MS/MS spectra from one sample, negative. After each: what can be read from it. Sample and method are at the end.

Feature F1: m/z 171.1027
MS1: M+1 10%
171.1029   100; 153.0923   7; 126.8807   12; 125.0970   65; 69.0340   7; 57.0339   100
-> Ion formula C9H15O3-; adduct and structure open. Estimated probability 1.00. Eluted at 599 s. CE 40.
Fragment ions: 171.1029 C9H15O3- (precursor); 153.0923 C9H13O2-; 125.0970 C8H13O-; 69.0340 C4H5O-; 57.0339 C3H5O-

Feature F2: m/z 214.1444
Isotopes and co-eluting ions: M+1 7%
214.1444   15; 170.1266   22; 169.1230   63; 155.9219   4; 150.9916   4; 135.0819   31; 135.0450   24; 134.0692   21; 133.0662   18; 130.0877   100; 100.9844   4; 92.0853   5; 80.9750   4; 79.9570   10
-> Likely formula C11H21NO3 ([M-H]-, ion C11H20NO3-). Likely class: Carboxylic acids and derivatives. Estimated probability 0.93. Eluted at 600 s. CE 40.
Fragment ions: 214.1444 C11H20NO3- (precursor); 169.1230 C10H17O2-; 135.0819 C9H11O-; 133.0662 C9H9O-; 130.0877 C6H12NO2-

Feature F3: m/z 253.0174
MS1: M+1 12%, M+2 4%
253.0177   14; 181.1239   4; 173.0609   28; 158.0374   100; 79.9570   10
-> Likely formula C11H10O5S ([M-H]-, ion C11H9O5S-). Likely class: Naphthalenes. Estimated probability 1.00. Eluted at 603 s. CE 40.
Fragment ions: 253.0177 C11H9O5S- (precursor); 173.0609 C11H9O2-; 158.0374 C10H6O2-•

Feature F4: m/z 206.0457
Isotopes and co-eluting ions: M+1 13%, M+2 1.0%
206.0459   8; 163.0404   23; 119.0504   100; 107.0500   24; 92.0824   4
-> Ion formula C10H8NO4-; adduct and structure open. Estimated probability 0.99. Eluted at 603 s. CE 40.
Fragment ions: 206.0459 C10H8NO4- (precursor); 163.0404 C9H7O3-; 119.0504 C8H7O-; 107.0500 C7H7O-

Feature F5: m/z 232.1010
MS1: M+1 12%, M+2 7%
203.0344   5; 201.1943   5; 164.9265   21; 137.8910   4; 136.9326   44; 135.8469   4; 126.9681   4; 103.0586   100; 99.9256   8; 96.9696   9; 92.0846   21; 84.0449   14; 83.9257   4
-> Likely formula C10H19NO3S ([M-H]-, ion C10H18NO3S-). Likely class: Carboxylic acids and derivatives. Estimated probability 0.95. Eluted at 604 s. CE 40.
Candidates for C10H19NO3S [M-H]-, with the chance of each: 2-acetamido-3-(3-methylbutylsulfanyl)propanoic acid, CC(=O)NC(CSCCC(C)C)C(=O)O 0.05; 2-acetamido-3-(2-methylbutylsulfanyl)propanoic acid, CCC(C)CSCC(NC(C)=O)C(=O)O 0.04; 2-acetamido-3-pentylsulfanylpropanoic acid, CCCCCSCC(NC(C)=O)C(=O)O 0.03; not listed 0.88
Fragment ions: 103.0586 C5H11S-; 84.0449 C4H6NO-

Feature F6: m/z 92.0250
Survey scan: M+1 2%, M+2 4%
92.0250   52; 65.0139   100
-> Likely formula C4H3N3 ([M-H]-, ion C4H2N3-). Estimated probability 0.97. Eluted at 607 s. CE 40.
Fragment ions: 92.0250 C4H2N3- (precursor); 65.0139 C3HN2-

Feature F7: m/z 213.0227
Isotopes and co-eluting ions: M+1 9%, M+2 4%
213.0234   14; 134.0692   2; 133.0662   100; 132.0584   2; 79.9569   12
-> Likely formula C9H10O4S ([M-H]-, ion C9H9O4S-). Likely class: Organic sulfuric acids and derivatives. Estimated probability 1.00. Eluted at 607 s. CE 40.
Candidates for C9H10O4S [M-H]-, with the chance of each: (4-prop-1-enylphenyl) hydrogen sulfate, CC=Cc1ccc(OS(=O)(=O)O)cc1 (in silico) 0.13; not listed 0.87
Fragment ions: 213.0234 C9H9O4S- (precursor); 133.0662 C9H9O-

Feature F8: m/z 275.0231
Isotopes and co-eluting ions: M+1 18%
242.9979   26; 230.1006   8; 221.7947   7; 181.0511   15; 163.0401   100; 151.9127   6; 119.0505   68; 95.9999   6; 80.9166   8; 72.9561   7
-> Likely formula C10H12O7S ([M-H]-, ion C10H11O7S-). Likely class: Benzene and substituted derivatives. Estimated probability 0.98. Eluted at 614 s. CE 40.
Fragment ions: 242.9979 C9H7O6S-; 181.0511 C9H9O4-; 163.0401 C9H7O3-; 119.0505 C8H7O-

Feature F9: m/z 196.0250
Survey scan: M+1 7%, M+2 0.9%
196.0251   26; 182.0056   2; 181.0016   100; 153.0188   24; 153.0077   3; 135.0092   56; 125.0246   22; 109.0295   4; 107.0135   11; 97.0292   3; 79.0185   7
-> Ion formula C8H6NO5-; adduct and structure open. Estimated probability 1.00. Eluted at 615 s. CE 40.
Fragment ions: 196.0251 C8H6NO5- (precursor); 153.0188 C7H5O4-; 125.0246 C6H5O3-; 79.0185 C5H3O-

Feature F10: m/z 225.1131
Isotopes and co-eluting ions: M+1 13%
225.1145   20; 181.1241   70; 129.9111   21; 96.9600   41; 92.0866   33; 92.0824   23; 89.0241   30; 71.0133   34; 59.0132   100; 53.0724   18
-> Ion formula C12H17O4-; adduct and structure open. Estimated probability 0.99. Eluted at 618 s. CE 40.
Fragment ions: 225.1145 C12H17O4- (precursor); 181.1241 C11H17O2-; 89.0241 C3H5O3-; 71.0133 C3H3O2-; 59.0132 C2H3O2-

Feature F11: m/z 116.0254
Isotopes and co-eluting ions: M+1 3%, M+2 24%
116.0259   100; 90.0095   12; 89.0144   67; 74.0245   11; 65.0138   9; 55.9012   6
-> Likely formula C6H3N3 ([M-H]-, ion C6H2N3-). Estimated probability 0.97. Eluted at 622 s. CE 40.
Candidates for C6H3N3 [M-H]-, with the chance of each: prop-1-ene-1,1,3-tricarbonitrile, N#CCC=C(C#N)C#N 0.10; 1H-pyrrole-3,4-dicarbonitrile, N#Cc1c[nH]cc1C#N 0.04; 1H-pyrrole-2,3-dicarbonitrile, N#Cc1cc[nH]c1C#N 0.03; not listed 0.83
Fragment ions: 116.0259 C6H2N3- (precursor); 90.0095 C4N3-

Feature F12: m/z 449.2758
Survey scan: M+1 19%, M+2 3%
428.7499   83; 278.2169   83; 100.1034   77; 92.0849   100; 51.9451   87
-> No annotation. Eluted at 624 s. CE 40.

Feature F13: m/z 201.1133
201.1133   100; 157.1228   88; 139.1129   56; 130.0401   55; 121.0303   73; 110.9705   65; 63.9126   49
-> Ion formula C10H17O4-; adduct and structure open. Estimated probability 0.92. Eluted at 625 s. CE 40.
Fragment ions: 201.1133 C10H17O4- (precursor); 157.1228 C9H17O2-; 139.1129 C9H15O-; 121.0303 C7H5O2-

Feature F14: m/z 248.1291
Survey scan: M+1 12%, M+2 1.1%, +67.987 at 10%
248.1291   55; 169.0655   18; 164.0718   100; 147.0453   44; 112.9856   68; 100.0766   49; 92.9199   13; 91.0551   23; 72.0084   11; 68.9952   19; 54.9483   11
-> Ion formula C14H18NO3-; adduct and structure open. Likely class: Carboxylic acids and derivatives. Estimated probability 1.00. Eluted at 627 s. CE 40.
Fragment ions: 248.1291 C14H18NO3- (precursor); 169.0655 C12H9O-; 164.0718 C9H10NO2-; 147.0453 C9H7O2-; 100.0766 C5H10NO-; 91.0551 C7H7-; 72.0084 C2H2NO2-

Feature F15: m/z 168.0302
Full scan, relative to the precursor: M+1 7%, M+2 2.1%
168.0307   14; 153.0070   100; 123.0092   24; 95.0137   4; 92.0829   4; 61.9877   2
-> Likely formula C7H7NO4 ([M-H]-, ion C7H6NO4-). Estimated probability 1.00. Eluted at 629 s. CE 40.
Candidates for C7H7NO4 [M-H]-, with the chance of each: 2-Methoxy-4-nitrophenol, COc1cc([N+](=O)[O-])ccc1O 0.08; 2-Methoxy-5-nitrophenol, COc1ccc([N+](=O)[O-])cc1O 0.07; not listed 0.85
Fragment ions: 168.0307 C7H6NO4- (precursor); 95.0137 C5H3O2-

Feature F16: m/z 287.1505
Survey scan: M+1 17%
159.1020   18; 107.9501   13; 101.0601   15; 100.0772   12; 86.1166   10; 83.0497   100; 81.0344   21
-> [M-H]- of C14H24O6: Mono(2-ethyl-5-carboxypentyl) adipate, CCC(CCCC(=O)O)COC(=O)CCCCC(=O)O, or an isomer much like it. Estimated probability 0.98. Eluted at 629 s. CE 40.
Fragment ions: 159.1020 C8H15O3-; 101.0601 C5H9O2-; 83.0497 C5H7O-; 81.0344 C5H5O-

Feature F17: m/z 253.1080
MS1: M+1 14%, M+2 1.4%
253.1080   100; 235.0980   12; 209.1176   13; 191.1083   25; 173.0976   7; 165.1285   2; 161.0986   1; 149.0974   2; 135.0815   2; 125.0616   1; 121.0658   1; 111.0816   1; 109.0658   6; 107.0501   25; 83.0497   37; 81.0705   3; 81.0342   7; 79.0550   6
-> Likely formula C13H18O5 ([M-H]-, ion C13H17O5-). Estimated probability 0.99. Eluted at 630 s. CE 40.
Fragment ions: 253.1080 C13H17O5- (precursor); 235.0980 C13H15O4-; 209.1176 C12H17O3-; 191.1083 C12H15O2-; 173.0976 C12H13O-; 165.1285 C11H17O-; 149.0974 C10H13O-; 135.0815 C9H11O-; 111.0816 C7H11O-; 109.0658 C7H9O-; 107.0501 C7H7O-; 83.0497 C5H7O-; 81.0705 C6H9-; 81.0342 C5H5O-; 79.0550 C6H7-

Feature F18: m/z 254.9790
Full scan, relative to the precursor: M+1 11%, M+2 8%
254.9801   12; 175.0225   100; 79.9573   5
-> Likely formula C10H8O4S2 ([M-H]-, ion C10H7O4S2-). Estimated probability 1.00. Eluted at 631 s. CE 40.
Fragment ions: 254.9801 C10H7O4S2- (precursor); 175.0225 C10H7OS-

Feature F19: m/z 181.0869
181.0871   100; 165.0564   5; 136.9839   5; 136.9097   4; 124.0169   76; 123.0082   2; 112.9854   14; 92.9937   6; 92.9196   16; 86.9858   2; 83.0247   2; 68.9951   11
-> Likely formula C10H14O3 ([M-H]-, ion C10H13O3-). Estimated probability 0.97. Eluted at 632 s. CE 40.
Fragment ions: 181.0871 C10H13O3- (precursor); 165.0564 C9H9O3-; 124.0169 C6H4O3-•

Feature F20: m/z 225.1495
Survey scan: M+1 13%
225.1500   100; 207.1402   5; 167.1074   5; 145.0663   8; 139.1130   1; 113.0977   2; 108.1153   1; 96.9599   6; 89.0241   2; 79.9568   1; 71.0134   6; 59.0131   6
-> Ion formula C13H21O3-; adduct and structure open. Estimated probability 1.00. Eluted at 638 s. CE 40.
Fragment ions: 225.1500 C13H21O3- (precursor); 167.1074 C10H15O2-; 145.0663 C10H9O-; 139.1130 C9H15O-; 113.0977 C7H13O-; 89.0241 C3H5O3-; 71.0134 C3H3O2-; 59.0131 C2H3O2-

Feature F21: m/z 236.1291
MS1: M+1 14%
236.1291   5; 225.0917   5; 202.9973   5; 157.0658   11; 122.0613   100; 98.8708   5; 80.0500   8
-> Ion formula C13H18NO3-; adduct and structure open. Estimated probability 0.97. Eluted at 640 s. CE 40.
Fragment ions: 236.1291 C13H18NO3- (precursor); 157.0658 C11H9O-; 122.0613 C7H8NO-; 80.0500 C5H6N-

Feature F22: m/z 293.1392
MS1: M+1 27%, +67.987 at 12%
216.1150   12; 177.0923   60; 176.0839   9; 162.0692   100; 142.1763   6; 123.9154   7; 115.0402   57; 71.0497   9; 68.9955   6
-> Ion formula C16H21O5-; adduct and structure open. Estimated probability 1.00. Eluted at 643 s. CE 40.
Fragment ions: 216.1150 C14H16O2-•; 177.0923 C11H13O2-; 162.0692 C10H10O2-•; 115.0402 C5H7O3-; 71.0497 C4H7O-

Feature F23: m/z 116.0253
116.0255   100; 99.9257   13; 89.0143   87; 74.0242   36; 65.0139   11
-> Likely formula C6H3N3 ([M-H]-, ion C6H2N3-). Estimated probability 0.99. Eluted at 644 s. CE 40.
Candidates for C6H3N3 [M-H]-, with the chance of each: prop-1-ene-1,1,3-tricarbonitrile, N#CCC=C(C#N)C#N 0.11; 1H-pyrrole-3,4-dicarbonitrile, N#Cc1c[nH]cc1C#N 0.04; 1H-pyrrole-2,3-dicarbonitrile, N#Cc1cc[nH]c1C#N 0.03; not listed 0.82

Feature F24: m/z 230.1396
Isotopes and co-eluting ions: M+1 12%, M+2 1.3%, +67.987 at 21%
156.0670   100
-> Likely formula C11H21NO4 ([M-H]-, ion C11H20NO4-). Likely class: Carboxylic acids and derivatives. Estimated probability 0.95. Eluted at 655 s. CE 40.
Candidates for C11H21NO4 [M-H]-, with the chance of each: CC(C)CC(NC(=O)OC(C)(C)C)C(=O)O 0.08; Boc-isoleucine, CCC(C)C(NC(=O)OC(C)(C)C)C(=O)O 0.07; CC(C)(C)OC(=O)NC(C(=O)O)C(C)(C)C 0.03; not listed 0.82
Fragment ions: 156.0670 C7H10NO3-

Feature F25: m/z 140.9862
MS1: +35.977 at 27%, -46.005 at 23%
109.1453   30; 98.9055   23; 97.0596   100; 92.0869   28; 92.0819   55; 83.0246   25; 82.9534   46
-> Unassigned. Eluted at 656 s. CE 40.

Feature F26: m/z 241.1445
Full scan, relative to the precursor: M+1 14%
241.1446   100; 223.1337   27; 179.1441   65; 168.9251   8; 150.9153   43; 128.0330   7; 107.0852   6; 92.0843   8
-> Ion formula C13H21O4-; adduct and structure open. Estimated probability 0.95. Eluted at 662 s. CE 40.
Candidates for C13H22O4 [M-H]-, with the chance of each: 7-(2-formyl-5-hydroxycyclopentyl)heptanoic acid, O=CC1CCC(O)C1CCCCCCC(=O)O 0.20; not listed 0.80
Fragment ions: 241.1446 C13H21O4- (precursor); 223.1337 C13H19O3-; 179.1441 C12H19O-

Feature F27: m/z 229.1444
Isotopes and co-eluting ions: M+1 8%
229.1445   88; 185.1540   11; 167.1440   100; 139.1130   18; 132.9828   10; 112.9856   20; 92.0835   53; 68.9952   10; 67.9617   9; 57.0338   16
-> Likely formula C12H22O4 ([M-H]-, ion C12H21O4-). Likely class: Fatty Acyls. Estimated probability 0.98. Eluted at 664 s. CE 40.
Candidates for C12H22O4 [M-H]-, with the chance of each: Dodecanedioic acid, O=C(O)CCCCCCCCCCC(=O)O 0.35; not listed 0.65
Fragment ions: 229.1445 C12H21O4- (precursor); 185.1540 C11H21O2-; 167.1440 C11H19O-; 139.1130 C9H15O-; 57.0338 C3H5O-

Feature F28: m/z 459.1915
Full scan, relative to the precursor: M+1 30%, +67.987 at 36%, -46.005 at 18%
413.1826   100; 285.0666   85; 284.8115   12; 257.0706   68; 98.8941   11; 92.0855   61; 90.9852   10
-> No annotation. Eluted at 664 s. CE 40.

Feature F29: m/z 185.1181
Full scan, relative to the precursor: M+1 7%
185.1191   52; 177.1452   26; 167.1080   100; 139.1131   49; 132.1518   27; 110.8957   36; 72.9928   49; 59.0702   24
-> Ion formula C10H17O3-; adduct and structure open. Estimated probability 1.00. Eluted at 672 s. CE 40.
Fragment ions: 185.1191 C10H17O3- (precursor); 167.1080 C10H15O2-; 139.1131 C9H15O-; 72.9928 C2HO3-

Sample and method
Organism: Canis lupus familiaris
Mass spectrometer: Thermo Q Exactive Orbitrap
Study design: Serum metabolomes of diabetic dogs were compared with breed-matched healthy control dogs to test whether they resemble human type 1 diabetes. Untargeted LC-MS was run in positive and negative ion modes.
Material: serum
Run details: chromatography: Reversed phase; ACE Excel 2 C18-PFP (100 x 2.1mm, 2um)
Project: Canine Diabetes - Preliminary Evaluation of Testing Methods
